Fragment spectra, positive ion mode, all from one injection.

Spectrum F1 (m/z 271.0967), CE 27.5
mz 91.055, RelativeIntensity 10, assignment C7H7+ / mz 153.070, RelativeIntensity 19, assignment C12H9+ /
mz 155.086, RelativeIntensity 11, assignment C12H11+ / mz 165.070, RelativeIntensity 49, assignment C13H9+ /
mz 181.065, RelativeIntensity 12, assignment C13H9O+ loss of C3H6O3 / mz 183.081, RelativeIntensity 24, assignment C13H11O+ loss of C3H4O3 /
mz 196.052, RelativeIntensity 9, assignment C13H8O2+• / mz 211.076, RelativeIntensity 34, assignment C14H11O2+ loss of C2H4O2 /
mz 239.070, RelativeIntensity 10, assignment C15H11O3+ loss of CH4O / mz 271.096, RelativeIntensity 100, assignment C16H15O4+ precursor
Interpretation: C16H15O4+; most likely C16H14O4 as [M+H]+. No structure assigned.
Ranked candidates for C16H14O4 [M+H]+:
COc1cc(C=Cc2ccc(O)c(C=O)c2)ccc1O, p=9%
COc1cc(C=Cc2ccc(O)cc2)cc(C=O)c1O (in silico), p=4%
other, p=87%

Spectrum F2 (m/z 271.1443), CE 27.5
mz 211.076, RelativeIntensity 9, assignment C14H11O2+ loss of C2H8N2 / mz 211.099, RelativeIntensity 11, assignment C14H13NO+• /
mz 213.103, RelativeIntensity 11, assignment C13H13N2O+ loss of C3H6O / mz 226.123, RelativeIntensity 27, assignment C15H16NO+ loss of CH3NO /
mz 227.118, RelativeIntensity 19, assignment C14H15N2O+ loss of C2H4O / mz 228.126, RelativeIntensity 22, assignment C14H16N2O+• /
mz 243.150, RelativeIntensity 20, assignment C15H19N2O+ loss of CO / mz 255.113, RelativeIntensity 23, assignment C15H15N2O2+ loss of CH4 /
mz 256.121, RelativeIntensity 28, assignment C15H16N2O2+• / mz 271.144, RelativeIntensity 100, assignment C16H19N2O2+ precursor
Interpretation: C16H19N2O2+; most likely C16H18N2O2 as [M+H]+. No structure assigned.

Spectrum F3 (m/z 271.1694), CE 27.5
mz 81.071, RelativeIntensity 35, assignment C6H9+ / mz 93.070, RelativeIntensity 41, assignment C7H9+ /
mz 105.070, RelativeIntensity 57, assignment C8H9+ / mz 109.065, RelativeIntensity 100, assignment C7H9O+ /
mz 135.081, RelativeIntensity 58, assignment C9H11O+ / mz 171.117, RelativeIntensity 47, assignment C13H15+ /
mz 195.117, RelativeIntensity 61, assignment C15H15+ loss of C3H8O2 / mz 211.076, RelativeIntensity 39 /
mz 213.128, RelativeIntensity 58, assignment C15H17O+ loss of C3H6O / mz 271.169, RelativeIntensity 51, assignment C18H23O2+ precursor
Interpretation: The ion is C18H23O2+.

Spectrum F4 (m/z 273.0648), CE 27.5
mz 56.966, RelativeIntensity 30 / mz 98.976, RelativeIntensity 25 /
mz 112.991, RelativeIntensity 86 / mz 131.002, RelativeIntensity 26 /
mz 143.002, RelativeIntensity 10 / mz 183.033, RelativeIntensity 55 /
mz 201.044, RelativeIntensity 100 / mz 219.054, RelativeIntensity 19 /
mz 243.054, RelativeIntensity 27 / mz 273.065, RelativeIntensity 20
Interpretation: No confident match or formula.

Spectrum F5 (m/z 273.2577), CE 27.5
mz 69.071, RelativeIntensity 37, assignment C5H9+ / mz 81.071, RelativeIntensity 75, assignment C6H9+ /
mz 93.071, RelativeIntensity 42, assignment C7H9+ / mz 95.086, RelativeIntensity 83, assignment C7H11+ /
mz 107.086, RelativeIntensity 52, assignment C8H11+ / mz 109.102, RelativeIntensity 60, assignment C8H13+ /
mz 121.101, RelativeIntensity 49, assignment C9H13+ / mz 123.117, RelativeIntensity 47, assignment C9H15+ /
mz 149.133, RelativeIntensity 51, assignment C11H17+ / mz 273.258, RelativeIntensity 100, assignment C20H33+ precursor
Interpretation: The ion is C20H33+.

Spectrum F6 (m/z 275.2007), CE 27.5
mz 67.055, RelativeIntensity 18, assignment C5H7+ / mz 79.055, RelativeIntensity 20, assignment C6H7+ /
mz 81.071, RelativeIntensity 23, assignment C6H9+ / mz 91.055, RelativeIntensity 29, assignment C7H7+ /
mz 93.071, RelativeIntensity 20, assignment C7H9+ / mz 105.070, RelativeIntensity 41, assignment C8H9+ /
mz 119.086, RelativeIntensity 29, assignment C9H11+ / mz 133.101, RelativeIntensity 30, assignment C10H13+ /
mz 147.117, RelativeIntensity 14, assignment C11H15+ / mz 275.201, RelativeIntensity 100, assignment C18H27O2+ precursor
Interpretation: The ion is C18H27O2+. Class: Fatty Acyls.

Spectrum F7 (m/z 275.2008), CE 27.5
mz 67.055, RelativeIntensity 13, assignment C5H7+ / mz 81.071, RelativeIntensity 13, assignment C6H9+ /
mz 91.055, RelativeIntensity 35, assignment C7H7+ / mz 93.070, RelativeIntensity 12, assignment C7H9+ /
mz 105.070, RelativeIntensity 54, assignment C8H9+ / mz 119.086, RelativeIntensity 28, assignment C9H11+ /
mz 133.101, RelativeIntensity 38, assignment C10H13+ / mz 145.101, RelativeIntensity 15, assignment C11H13+ /
mz 147.117, RelativeIntensity 20, assignment C11H15+ / mz 275.201, RelativeIntensity 100, assignment C18H27O2+ precursor
Interpretation: The ion is C18H27O2+. Class: Fatty Acyls.

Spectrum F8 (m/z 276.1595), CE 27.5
mz 57.034, RelativeIntensity 7, assignment C3H5O+ / mz 67.055, RelativeIntensity 4, assignment C5H7+ /
mz 100.076, RelativeIntensity 21, assignment C5H10NO+ / mz 105.070, RelativeIntensity 6, assignment C8H9+ /
mz 132.081, RelativeIntensity 4, assignment C9H10N+ / mz 133.089, RelativeIntensity 5 /
mz 133.101, RelativeIntensity 19, assignment C10H13+ / mz 148.112, RelativeIntensity 69, assignment C10H14N+ /
mz 232.170, RelativeIntensity 62, assignment C15H22NO+ loss of CO2 / mz 276.160, RelativeIntensity 100, assignment C16H22NO3+ precursor
Interpretation: The ion is C16H22NO3+.

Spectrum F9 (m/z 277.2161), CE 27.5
mz 57.071, RelativeIntensity 44, assignment C4H9+ / mz 79.055, RelativeIntensity 48, assignment C6H7+ /
mz 81.071, RelativeIntensity 23, assignment C6H9+ / mz 93.070, RelativeIntensity 64, assignment C7H9+ /
mz 107.086, RelativeIntensity 34, assignment C8H11+ / mz 121.101, RelativeIntensity 35, assignment C9H13+ /
mz 135.117, RelativeIntensity 30, assignment C10H15+ / mz 179.107, RelativeIntensity 29, assignment C11H15O2+ loss of C7H14 /
mz 235.169, RelativeIntensity 100, assignment C15H23O2+ loss of C3H6 / mz 277.216, RelativeIntensity 52, assignment C18H29O2+ precursor
Interpretation: The ion is C18H29O2+.

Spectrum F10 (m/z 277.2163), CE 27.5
mz 67.055, RelativeIntensity 32, assignment C5H7+ / mz 79.055, RelativeIntensity 74, assignment C6H7+ /
mz 81.071, RelativeIntensity 36, assignment C6H9+ / mz 91.055, RelativeIntensity 27, assignment C7H7+ /
mz 93.071, RelativeIntensity 100, assignment C7H9+ / mz 95.086, RelativeIntensity 29, assignment C7H11+ /
mz 107.086, RelativeIntensity 49, assignment C8H11+ / mz 121.102, RelativeIntensity 45, assignment C9H13+ /
mz 135.117, RelativeIntensity 46, assignment C10H15+ / mz 277.217, RelativeIntensity 82, assignment C18H29O2+ precursor
Interpretation: The ion is C18H29O2+. Class: Fatty Acyls.

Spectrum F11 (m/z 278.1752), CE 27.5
mz 57.071, RelativeIntensity 2, assignment C4H9+ / mz 67.055, RelativeIntensity 5, assignment C5H7+ /
mz 85.065, RelativeIntensity 7, assignment C5H9O+ / mz 133.089, RelativeIntensity 2 /
mz 148.112, RelativeIntensity 36, assignment C10H14N+ / mz 149.023, RelativeIntensity 2 /
mz 150.091, RelativeIntensity 2, assignment C9H12NO+ / mz 164.071, RelativeIntensity 5, assignment C9H10NO2+ /
mz 232.170, RelativeIntensity 48, assignment C15H22NO+ loss of CH2O2 / mz 278.175, RelativeIntensity 100, assignment C16H24NO3+ precursor
Interpretation: The ion is C16H24NO3+.

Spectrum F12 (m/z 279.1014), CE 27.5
mz 149.024, RelativeIntensity 13, assignment C8H5O3+ / mz 191.086, RelativeIntensity 17, assignment C15H11+ loss of C3H4O3 /
mz 218.073, RelativeIntensity 10, assignment C16H10O+• / mz 219.081, RelativeIntensity 38, assignment C16H11O+ loss of C2H4O2 /
mz 236.083, RelativeIntensity 14, assignment C16H12O2+• / mz 247.076, RelativeIntensity 28, assignment C17H11O2+ loss of CH4O /
mz 248.083, RelativeIntensity 17, assignment C17H12O2+• / mz 251.107, RelativeIntensity 13, assignment C17H15O2+ loss of CO /
mz 264.078, RelativeIntensity 18, assignment C17H12O3+• / mz 279.102, RelativeIntensity 100, assignment C18H15O3+ precursor
Interpretation: The ion is C18H15O3+.

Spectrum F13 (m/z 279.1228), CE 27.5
mz 145.065, RelativeIntensity 17, assignment C10H9O+ / mz 149.023, RelativeIntensity 60, assignment C8H5O3+ /
mz 173.060, RelativeIntensity 10, assignment C11H9O2+ / mz 187.076, RelativeIntensity 9, assignment C12H11O2+ loss of C3H8O3 /
mz 188.083, RelativeIntensity 51, assignment C12H12O2+• / mz 189.055, RelativeIntensity 17, assignment C11H9O3+ loss of C4H10O2 /
mz 204.078, RelativeIntensity 45, assignment C12H12O3+• / mz 219.102, RelativeIntensity 100, assignment C13H15O3+ loss of C2H4O2 /
mz 231.102, RelativeIntensity 43, assignment C14H15O3+ loss of CH4O2 / mz 249.112, RelativeIntensity 9, assignment C14H17O4+ loss of CH2O
Interpretation: The ion is C15H19O5+.

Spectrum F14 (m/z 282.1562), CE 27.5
mz 71.050, RelativeIntensity 4 / mz 81.071, RelativeIntensity 5, assignment C6H9+ /
mz 110.035, RelativeIntensity 3 / mz 135.030, RelativeIntensity 9, assignment C5H3N4O+ /
mz 152.057, RelativeIntensity 100, assignment C5H6N5O+ / mz 153.041, RelativeIntensity 7, assignment C5H5N4O2+ /
mz 282.156, RelativeIntensity 31, assignment C12H20N5O3+ precursor
Interpretation: C12H20N5O3+; most likely C12H19N5O3 as [M+H]+. No structure assigned. Class: Imidazopyrimidines.

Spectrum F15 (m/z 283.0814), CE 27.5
mz 69.034, RelativeIntensity 4, assignment C4H5O+ / mz 81.034, RelativeIntensity 6, assignment C5H5O+ /
mz 85.029, RelativeIntensity 5, assignment C4H5O2+ / mz 95.050, RelativeIntensity 6 /
mz 121.029, RelativeIntensity 100, assignment C7H5O2+ / mz 139.039, RelativeIntensity 9, assignment C7H7O3+ /
mz 265.071, RelativeIntensity 3, assignment C13H13O6+ loss of H2O
Interpretation: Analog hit: Glucopyranose, 1-O-[(2E)-3-(2-hydroxyphenyl)-1-oxo-2-propen-1-yl]- | O=C(C=Cc1ccccc1O)OC1OC(CO)C(O)C(O)C1O | [M+H-H2O]+ | delta -26.0157 | -C2H2. (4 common, 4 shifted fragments) Ion formula C13H15O7+. The link is tentative.

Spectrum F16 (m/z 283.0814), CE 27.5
mz 69.034, RelativeIntensity 4, assignment C4H5O+ / mz 81.034, RelativeIntensity 6, assignment C5H5O+ /
mz 85.029, RelativeIntensity 5, assignment C4H5O2+ / mz 95.050, RelativeIntensity 6 /
mz 121.029, RelativeIntensity 100, assignment C7H5O2+ / mz 139.039, RelativeIntensity 10, assignment C7H7O3+ /
mz 265.071, RelativeIntensity 3, assignment C13H13O6+ loss of H2O
Interpretation: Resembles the [M+H-H2O]+ spectrum of Glucopyranose, 1-O-[(2E)-3-(2-hydroxyphenyl)-1-oxo-2-propen-1-yl]- (O=C(C=Cc1ccccc1O)OC1OC(CO)C(O)C(O)C1O, m/z 309.0969); the precursor differs by -C2H2. 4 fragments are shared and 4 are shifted. That gives C13H15O7+. The formula is firmer than the structure.

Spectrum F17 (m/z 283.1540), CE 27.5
mz 79.055, RelativeIntensity 46, assignment C6H7+ / mz 81.071, RelativeIntensity 48, assignment C6H9+ /
mz 93.070, RelativeIntensity 65, assignment C7H9+ / mz 95.086, RelativeIntensity 42, assignment C7H11+ /
mz 107.086, RelativeIntensity 42, assignment C8H11+ / mz 135.117, RelativeIntensity 49, assignment C10H15+ /
mz 145.101, RelativeIntensity 45, assignment C11H13+ / mz 163.112, RelativeIntensity 96, assignment C11H15O+ /
mz 227.128, RelativeIntensity 99, assignment C12H19O4+ loss of C3H4O / mz 283.152, RelativeIntensity 100, assignment C15H23O5+ precursor
Interpretation: Best formula C15H22O5 as [M+H]+; not identified further.

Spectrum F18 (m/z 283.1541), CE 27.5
mz 79.055, RelativeIntensity 18, assignment C6H7+ / mz 93.071, RelativeIntensity 21, assignment C7H9+ /
mz 105.070, RelativeIntensity 24, assignment C8H9+ / mz 107.050, RelativeIntensity 16, assignment C7H7O+ /
mz 121.065, RelativeIntensity 17, assignment C8H9O+ / mz 145.101, RelativeIntensity 40, assignment C11H13+ /
mz 163.112, RelativeIntensity 100, assignment C11H15O+ / mz 173.096, RelativeIntensity 30, assignment C12H13O+ /
mz 191.107, RelativeIntensity 22, assignment C12H15O2+ loss of C3H8O3 / mz 233.117, RelativeIntensity 33, assignment C14H17O3+ loss of CH6O2
Interpretation: The ion is C15H23O5+.

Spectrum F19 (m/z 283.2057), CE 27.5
mz 95.086, RelativeIntensity 31, assignment C7H11+ / mz 109.102, RelativeIntensity 29, assignment C8H13+ /
mz 133.065, RelativeIntensity 16, assignment C9H9O+ / mz 147.081, RelativeIntensity 24, assignment C10H11O+ /
mz 149.096, RelativeIntensity 13, assignment C10H13O+ / mz 163.112, RelativeIntensity 19, assignment C11H15O+ /
mz 175.112, RelativeIntensity 18, assignment C12H15O+ / mz 189.128, RelativeIntensity 33, assignment C13H17O+ loss of C7H10 /
mz 241.159, RelativeIntensity 14, assignment C17H21O+ loss of C3H6 / mz 283.206, RelativeIntensity 100, assignment C20H27O+ precursor
Interpretation: The ion is C20H27O+.

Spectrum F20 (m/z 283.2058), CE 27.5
mz 95.086, RelativeIntensity 29, assignment C7H11+ / mz 109.102, RelativeIntensity 28, assignment C8H13+ /
mz 133.065, RelativeIntensity 16, assignment C9H9O+ / mz 147.081, RelativeIntensity 26, assignment C10H11O+ /
mz 149.096, RelativeIntensity 12, assignment C10H13O+ / mz 175.112, RelativeIntensity 19, assignment C12H15O+ /
mz 189.128, RelativeIntensity 33, assignment C13H17O+ loss of C7H10 / mz 201.127, RelativeIntensity 12, assignment C14H17O+ loss of C6H10 /
mz 241.159, RelativeIntensity 14, assignment C17H21O+ loss of C3H6 / mz 283.206, RelativeIntensity 100, assignment C20H27O+ precursor
Interpretation: The ion is C20H27O+.

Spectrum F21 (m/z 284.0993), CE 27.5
mz 135.030, RelativeIntensity 6, assignment C5H3N4O+ / mz 152.057, RelativeIntensity 100, assignment C5H6N5O+ /
mz 153.041, RelativeIntensity 4, assignment C5H5N4O2+
Interpretation: C10H14N5O5+; most likely C10H13N5O5 as [M+H]+. No structure assigned. Class: Purine nucleosides.
Ranked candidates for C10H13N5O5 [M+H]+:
Guanosine, Nc1nc2c(ncn2C2OC(CO)C(O)C2O)c(=O)[nH]1, p=43%
other, p=57%

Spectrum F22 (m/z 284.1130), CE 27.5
mz 70.066, RelativeIntensity 77, assignment C4H8N+ / mz 95.050, RelativeIntensity 10, assignment C6H7O+ /
mz 112.076, RelativeIntensity 61, assignment C6H10NO+ / mz 140.071, RelativeIntensity 22, assignment C7H10NO2+ /
mz 164.107, RelativeIntensity 8, assignment C10H14NO+ / mz 178.087, RelativeIntensity 7, assignment C10H12NO2+ /
mz 194.118, RelativeIntensity 21, assignment C11H16NO2+ loss of C2H2O4 / mz 206.081, RelativeIntensity 12, assignment C11H12NO3+ loss of C2H6O3 /
mz 238.108, RelativeIntensity 21, assignment C12H16NO4+ loss of CH2O2 / mz 284.113, RelativeIntensity 100, assignment C13H18NO6+ precursor
Interpretation: The ion is C13H18NO6+.

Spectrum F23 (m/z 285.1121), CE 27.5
mz 161.060, RelativeIntensity 15, assignment C10H9O2+ / mz 165.070, RelativeIntensity 24, assignment C13H9+ /
mz 182.073, RelativeIntensity 8 / mz 193.065, RelativeIntensity 21, assignment C14H9O+ loss of C3H8O3 /
mz 210.068, RelativeIntensity 16, assignment C14H10O2+• / mz 221.060, RelativeIntensity 29, assignment C15H9O2+ loss of C2H8O2 /
mz 225.091, RelativeIntensity 36, assignment C15H13O2+ loss of C2H4O2 / mz 238.063, RelativeIntensity 8 /
mz 253.086, RelativeIntensity 100, assignment C16H13O3+ loss of CH4O / mz 285.111, RelativeIntensity 51, assignment C17H17O4+ precursor
Interpretation: The ion is C17H17O4+.

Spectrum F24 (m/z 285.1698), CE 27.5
mz 57.034, RelativeIntensity 40, assignment C3H5O+ / mz 67.055, RelativeIntensity 35, assignment C5H7+ /
mz 81.034, RelativeIntensity 71, assignment C5H5O+ / mz 81.071, RelativeIntensity 48, assignment C6H9+ /
mz 85.029, RelativeIntensity 71, assignment C4H5O2+ / mz 91.055, RelativeIntensity 32, assignment C7H7+ /
mz 95.050, RelativeIntensity 30, assignment C6H7O+ / mz 193.123, RelativeIntensity 100, assignment C12H17O2+ loss of C3H8O3 /
mz 211.133, RelativeIntensity 73, assignment C12H19O3+ loss of C3H6O2 / mz 285.169, RelativeIntensity 85, assignment C15H25O5+ precursor
Interpretation: C15H25O5+; most likely C15H24O5 as [M+H]+. No structure assigned. Class: Fatty Acyls.
Ranked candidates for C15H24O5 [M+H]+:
O=C(CCCCCCCc1ccco1)OCC(O)CO (in silico), p=11%
CCC=CCC1C(=O)CCC1CC(=O)OCC(O)CO, p=10%
other, p=79%

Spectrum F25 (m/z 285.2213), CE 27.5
mz 119.086, RelativeIntensity 3 / mz 133.101, RelativeIntensity 4 /
mz 145.101, RelativeIntensity 5, assignment C11H13+ / mz 147.117, RelativeIntensity 100, assignment C11H15+ /
mz 285.221, RelativeIntensity 24, assignment C20H29O+ precursor
Interpretation: The ion is C20H29O+.

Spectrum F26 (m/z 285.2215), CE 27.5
mz 55.055, RelativeIntensity 33, assignment C4H7+ / mz 69.071, RelativeIntensity 15, assignment C5H9+ /
mz 97.102, RelativeIntensity 77, assignment C7H13+ / mz 133.065, RelativeIntensity 41, assignment C9H9O+ /
mz 147.081, RelativeIntensity 23, assignment C10H11O+ / mz 161.096, RelativeIntensity 17, assignment C11H13O+ /
mz 175.112, RelativeIntensity 100, assignment C12H15O+ / mz 189.128, RelativeIntensity 43, assignment C13H17O+ loss of C7H12 /
mz 203.143, RelativeIntensity 23, assignment C14H19O+ loss of C6H10 / mz 285.221, RelativeIntensity 58, assignment C20H29O+ precursor
Interpretation: The ion is C20H29O+. Class: Prenol lipids.

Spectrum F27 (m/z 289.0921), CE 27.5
mz 85.029, RelativeIntensity 5, assignment C4H5O2+ / mz 127.039, RelativeIntensity 100, assignment C6H7O3+
Interpretation: The ion is C12H17O8+.

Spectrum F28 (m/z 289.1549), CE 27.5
mz 118.065, RelativeIntensity 6, assignment C8H8N+ / mz 120.081, RelativeIntensity 14, assignment C8H10N+ /
mz 124.076, RelativeIntensity 10, assignment C7H10NO+ / mz 134.060, RelativeIntensity 7, assignment C8H8NO+ /
mz 146.060, RelativeIntensity 9, assignment C9H8NO+ / mz 148.076, RelativeIntensity 11, assignment C9H10NO+ /
mz 164.071, RelativeIntensity 100, assignment C9H10NO2+ / mz 243.149, RelativeIntensity 6, assignment C15H19N2O+ loss of CH2O2 /
mz 271.144, RelativeIntensity 25, assignment C16H19N2O2+ loss of H2O / mz 289.155, RelativeIntensity 87, assignment C16H21N2O3+ precursor
Interpretation: The ion is C16H21N2O3+.

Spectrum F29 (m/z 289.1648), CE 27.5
mz 81.071, RelativeIntensity 45, assignment C6H9+ / mz 93.071, RelativeIntensity 55, assignment C7H9+ /
mz 95.086, RelativeIntensity 40, assignment C7H11+ / mz 105.070, RelativeIntensity 40, assignment C8H9+ /
mz 121.065, RelativeIntensity 78, assignment C8H9O+ / mz 147.117, RelativeIntensity 50, assignment C11H15+ /
mz 211.133, RelativeIntensity 35, assignment C12H19O3+ loss of C2H6O3 / mz 217.122, RelativeIntensity 100, assignment C14H17O2+ loss of H8O4 /
mz 235.133, RelativeIntensity 100, assignment C14H19O3+ loss of 3 H2O / mz 253.144, RelativeIntensity 58, assignment C14H21O4+ loss of 2 H2O
Interpretation: C14H25O6+; most likely C14H24O6 as [M+H]+. No structure assigned.
Ranked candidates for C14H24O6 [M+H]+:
3,10-dihydroxy-4,9-dimethyldodec-6-enedioic acid, CC(CC=CCC(C)C(O)CC(=O)O)C(O)CC(=O)O, p=30%
other, p=70%

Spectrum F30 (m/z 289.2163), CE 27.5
mz 55.055, RelativeIntensity 29, assignment C4H7+ / mz 59.050, RelativeIntensity 54, assignment C3H7O+ /
mz 85.065, RelativeIntensity 100, assignment C5H9O+ / mz 93.070, RelativeIntensity 31, assignment C7H9+ /
mz 95.086, RelativeIntensity 21, assignment C7H11+ / mz 99.081, RelativeIntensity 20, assignment C6H11O+ /
mz 157.101, RelativeIntensity 28, assignment C12H13+ / mz 173.133, RelativeIntensity 32, assignment C13H17+ /
mz 183.117, RelativeIntensity 27 / mz 289.216, RelativeIntensity 89, assignment C19H29O2+ precursor
Interpretation: The ion is C19H29O2+.

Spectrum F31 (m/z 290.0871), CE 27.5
mz 84.045, RelativeIntensity 100, assignment C4H6NO+ / mz 85.029, RelativeIntensity 15, assignment C4H5O2+ /
mz 87.008, RelativeIntensity 7, assignment C3H3O3+ / mz 103.039, RelativeIntensity 16, assignment C4H7O3+ /
mz 126.055, RelativeIntensity 19, assignment C6H8NO2+ / mz 129.018, RelativeIntensity 6, assignment C5H5O4+ /
mz 168.066, RelativeIntensity 5, assignment C8H10NO3+ / mz 189.040, RelativeIntensity 5, assignment C7H9O6+ /
mz 272.077, RelativeIntensity 6, assignment C11H14NO7+ loss of H2O / mz 290.087, RelativeIntensity 20, assignment C11H16NO8+ precursor
Interpretation: The ion is C11H16NO8+.

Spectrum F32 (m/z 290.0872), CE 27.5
mz 84.045, RelativeIntensity 100, assignment C4H6NO+ / mz 85.029, RelativeIntensity 13, assignment C4H5O2+ /
mz 87.008, RelativeIntensity 6, assignment C3H3O3+ / mz 103.040, RelativeIntensity 15, assignment C4H7O3+ /
mz 126.055, RelativeIntensity 16, assignment C6H8NO2+ / mz 129.019, RelativeIntensity 6, assignment C5H5O4+ /
mz 147.029, RelativeIntensity 4, assignment C5H7O5+ / mz 189.040, RelativeIntensity 6, assignment C7H9O6+ /
mz 272.077, RelativeIntensity 6, assignment C11H14NO7+ loss of H2O / mz 290.088, RelativeIntensity 22, assignment C11H16NO8+ precursor
Interpretation: The ion is C11H16NO8+.

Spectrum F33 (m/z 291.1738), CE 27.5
mz 61.012, RelativeIntensity 15, assignment C2H5S+ / mz 81.034, RelativeIntensity 6, assignment C5H5O+ /
mz 84.081, RelativeIntensity 85, assignment C5H10N+ / mz 131.086, RelativeIntensity 12, assignment C10H11+ /
mz 132.084, RelativeIntensity 100, assignment C6H14NS+ / mz 147.044, RelativeIntensity 9, assignment C9H7O2+ /
mz 255.102, RelativeIntensity 4 / mz 273.124, RelativeIntensity 8 /
mz 291.173, RelativeIntensity 26, assignment C13H27N2O3S+ precursor
Interpretation: C13H27N2O3S+; most likely C13H26N2O3S as [M+H]+. No structure assigned. Class: Carboxylic acids and derivatives.

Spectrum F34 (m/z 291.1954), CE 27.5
mz 55.055, RelativeIntensity 43, assignment C4H7+ / mz 67.055, RelativeIntensity 28, assignment C5H7+ /
mz 79.055, RelativeIntensity 46, assignment C6H7+ / mz 81.071, RelativeIntensity 53, assignment C6H9+ /
mz 91.055, RelativeIntensity 55, assignment C7H7+ / mz 117.070, RelativeIntensity 25, assignment C9H9+ /
mz 119.086, RelativeIntensity 63, assignment C9H11+ / mz 147.081, RelativeIntensity 41, assignment C10H11O+ /
mz 273.185, RelativeIntensity 100, assignment C18H25O2+ loss of H2O / mz 291.196, RelativeIntensity 69, assignment C18H27O3+ precursor
Interpretation: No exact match. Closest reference: FA 18:2;O3 ([M+H-2H2O]+ 293.2111), shifted by -2.0157 (-H2). (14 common, 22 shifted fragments) Ion formula C18H27O3+. The scaffold is a hypothesis.

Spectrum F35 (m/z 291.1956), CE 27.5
mz 95.086, RelativeIntensity 15, assignment C7H11+ / mz 111.081, RelativeIntensity 28, assignment C7H11O+ /
mz 123.081, RelativeIntensity 32, assignment C8H11O+ / mz 145.101, RelativeIntensity 16, assignment C11H13+ /
mz 151.075, RelativeIntensity 100, assignment C9H11O2+ / mz 189.127, RelativeIntensity 28, assignment C13H17O+ /
mz 197.117, RelativeIntensity 16, assignment C11H17O3+ loss of C7H10 / mz 207.138, RelativeIntensity 66, assignment C13H19O2+ loss of C5H8O /
mz 233.154, RelativeIntensity 21, assignment C15H21O2+ loss of C3H6O / mz 291.195, RelativeIntensity 65, assignment C18H27O3+ precursor
Interpretation: The ion is C18H27O3+.

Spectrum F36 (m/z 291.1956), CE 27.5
mz 79.055, RelativeIntensity 62, assignment C6H7+ / mz 81.071, RelativeIntensity 78, assignment C6H9+ /
mz 91.055, RelativeIntensity 70, assignment C7H7+ / mz 93.070, RelativeIntensity 63, assignment C7H9+ /
mz 105.070, RelativeIntensity 56, assignment C8H9+ / mz 131.086, RelativeIntensity 70, assignment C10H11+ /
mz 145.101, RelativeIntensity 69, assignment C11H13+ / mz 151.075, RelativeIntensity 66 /
mz 273.185, RelativeIntensity 55, assignment C18H25O2+ loss of H2O / mz 291.195, RelativeIntensity 100, assignment C18H27O3+ precursor
Interpretation: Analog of FA 18:4;O; mass difference -2.0157, -H2. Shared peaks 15, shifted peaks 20. Ion C18H27O3+, neutral C18H26O3. Probably two fewer hydrogens (one more ring or double bond); the site is not known. Treat the relationship as a lead only.

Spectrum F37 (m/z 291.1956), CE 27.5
mz 95.086, RelativeIntensity 18, assignment C7H11+ / mz 111.081, RelativeIntensity 41, assignment C7H11O+ /
mz 123.081, RelativeIntensity 36, assignment C8H11O+ / mz 151.076, RelativeIntensity 100, assignment C9H11O2+ /
mz 189.128, RelativeIntensity 24, assignment C13H17O+ / mz 191.143, RelativeIntensity 16, assignment C13H19O+ /
mz 197.117, RelativeIntensity 16, assignment C11H17O3+ loss of C7H10 / mz 207.138, RelativeIntensity 63, assignment C13H19O2+ loss of C5H8O /
mz 233.154, RelativeIntensity 46, assignment C15H21O2+ loss of C3H6O / mz 291.196, RelativeIntensity 62, assignment C18H27O3+ precursor
Interpretation: The ion is C18H27O3+.

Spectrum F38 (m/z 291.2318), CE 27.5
mz 67.055, RelativeIntensity 36, assignment C5H7+ / mz 79.055, RelativeIntensity 70, assignment C6H7+ /
mz 81.071, RelativeIntensity 47, assignment C6H9+ / mz 93.070, RelativeIntensity 100, assignment C7H9+ /
mz 107.086, RelativeIntensity 54, assignment C8H11+ / mz 121.101, RelativeIntensity 48, assignment C9H13+ /
mz 135.117, RelativeIntensity 49, assignment C10H15+ / mz 165.055, RelativeIntensity 43 /
mz 221.117, RelativeIntensity 38 / mz 291.232, RelativeIntensity 69, assignment C19H31O2+ precursor
Interpretation: The ion is C19H31O2+. Class: Fatty Acyls.

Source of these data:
Study organism: Forsythia viridissima
Mass spectrometer: Q Exactive
Title: Reference metabolome of Forsythia viridissima, several tissues, redundant spectra removed
